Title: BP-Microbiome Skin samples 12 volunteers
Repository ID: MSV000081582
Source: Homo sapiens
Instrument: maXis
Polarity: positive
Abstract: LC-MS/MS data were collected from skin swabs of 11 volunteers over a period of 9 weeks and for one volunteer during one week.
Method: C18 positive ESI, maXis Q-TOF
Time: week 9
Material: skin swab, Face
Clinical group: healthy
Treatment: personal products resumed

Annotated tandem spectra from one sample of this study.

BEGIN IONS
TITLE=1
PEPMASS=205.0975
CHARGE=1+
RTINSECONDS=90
118.0657 32 C8H8N+ loss of C3H5NO2
132.0808 49 C9H10N+ loss of C2H3NO2
144.0816 70 C10H10N+ loss of CH3NO2
146.0592 236 C9H8NO+ loss of C2H5NO
159.0940 43
160.1069 34
170.0626 43
188.0708 999 C11H10NO2+ loss of NH3
189.0730 125
205.0970 231 C11H13N2O2+ (precursor)
END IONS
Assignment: Level 2: Tryptophan | C11H12N2O2 | [M+H]+ | NC(Cc1c[nH]c2ccccc12)C(=O)O The isomer O=C(O)CNCc1c[nH]c2ccccc12 fits about as well. Belongs to Organoheterocyclic compounds / Indoles and derivatives.

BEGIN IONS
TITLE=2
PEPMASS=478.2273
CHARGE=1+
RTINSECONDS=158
87.0413 336
97.0299 260
107.0512 357
115.0374 466 C5H7O3+
116.0432 185
133.0507 999 C5H9O4+
137.0598 520 C8H9O2+
141.0760 170
145.0611 176
149.0596 245 C9H9O2+
149.0946 500 C10H13O+
150.0745 497 C5H12NO4+
151.0842 339
163.0634 242
191.1029 218
209.1143 454
233.1199 173
240.1191 200
245.1152 309 C15H17O3+
247.1189 185 C11H19O6+
252.0716 224 C8H14NO8+
259.0822 345 C11H15O7+
259.1149 200
263.1273 375
265.7643 185
275.1204 218
279.0931 179
280.1650 185
293.1461 209
295.1026 436 C11H19O9+
327.2919 185
329.1588 502 C16H25O7+
331.1377 185 C15H23O8+
337.0779 200 C12H17O11+
355.0902 200
446.1682 179
END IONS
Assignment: The ion is C21H36NO11+. Estimated probability 0.98.

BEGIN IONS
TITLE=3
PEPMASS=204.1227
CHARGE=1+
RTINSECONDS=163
86.0950 79 C5H12N+
87.0970 87
114.1284 111 C7H16N+ loss of C2H2O4
131.0738 123
132.1031 111 C6H14NO2+ loss of C3H4O2
142.8525 37
143.9977 73
152.1833 143
157.9010 49
158.1174 999 C8H16NO2+ loss of CH2O2
159.1212 206
181.0576 85
186.1114 244 C9H16NO3+ loss of H2O
188.1255 84
189.8664 46
204.1206 405 C9H18NO4+ (precursor)
END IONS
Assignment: The ion is C9H18NO4+. Class: Carboxylic acids and derivatives. Estimated probability 0.92.

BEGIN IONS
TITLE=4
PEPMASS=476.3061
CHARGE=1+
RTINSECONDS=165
89.0585 206 C4H9O2+ from *CCOCCO
116.0734 70
117.0930 69
125.0518 52
133.0856 395 C6H13O3+ from *CCOCCOCCO
134.0929 131
145.0491 52 C6H9O4+
157.0677 68
158.1259 56
164.0753 63
177.1131 240 C8H17O4+ from *CCOCCOCCOCCO
178.1138 92
186.8978 57
194.0860 68
219.1577 54 C11H23O4+
237.0974 72 C9H17O7+
265.1666 54
267.1595 72
277.1253 53
279.1269 56
283.1676 96
302.1932 59
313.1417 55
331.1151 59
334.1206 55
347.1021 60
371.2333 63
444.1548 77
459.2795 999 C20H43O11+ loss of NH3
460.1367 54
460.2855 209
460.3502 63
461.2867 54
465.1265 57
474.2487 71
476.3076 816 C20H46NO11+ (precursor)
END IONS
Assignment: decaethylene glycol, OCCOCCOCCOCCOCCOCCOCCOCCOCCOCCO; C20H42O11, [M+NH4]+. No standard was run. Estimated probability 1.00.
Chance of each structure for C20H42O11 [M+NH4]+: decaethylene glycol, OCCOCCOCCOCCOCCOCCOCCOCCOCCOCCO (1.00); none of these (0.00)

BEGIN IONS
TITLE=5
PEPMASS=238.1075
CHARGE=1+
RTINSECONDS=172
94.0523 171
95.0439 151
120.0803 999 C8H10N+
121.0823 312
121.8733 191
127.0896 164
131.0486 205 C9H7O+
149.0676 198
166.2057 67
192.1011 902 C11H14NO2+ loss of CH2O2
203.0749 201
204.0363 211
219.1048 178
220.0944 168
238.1086 573 C12H16NO4+ (precursor)
END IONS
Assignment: C12H16NO4+; most likely C12H15NO4 as [M+H]+. No structure assigned. Estimated probability 0.98.
Chance of each structure for C12H15NO4 [M+H]+: N-lactoyl-phenylalanine, CC(O)C(=O)NC(Cc1ccccc1)C(=O)O (0.42); 2-[(2-methoxyacetyl)amino]-3-phenylpropanoic acid, COCC(=O)NC(Cc1ccccc1)C(=O)O (0.08); none of these (0.50)
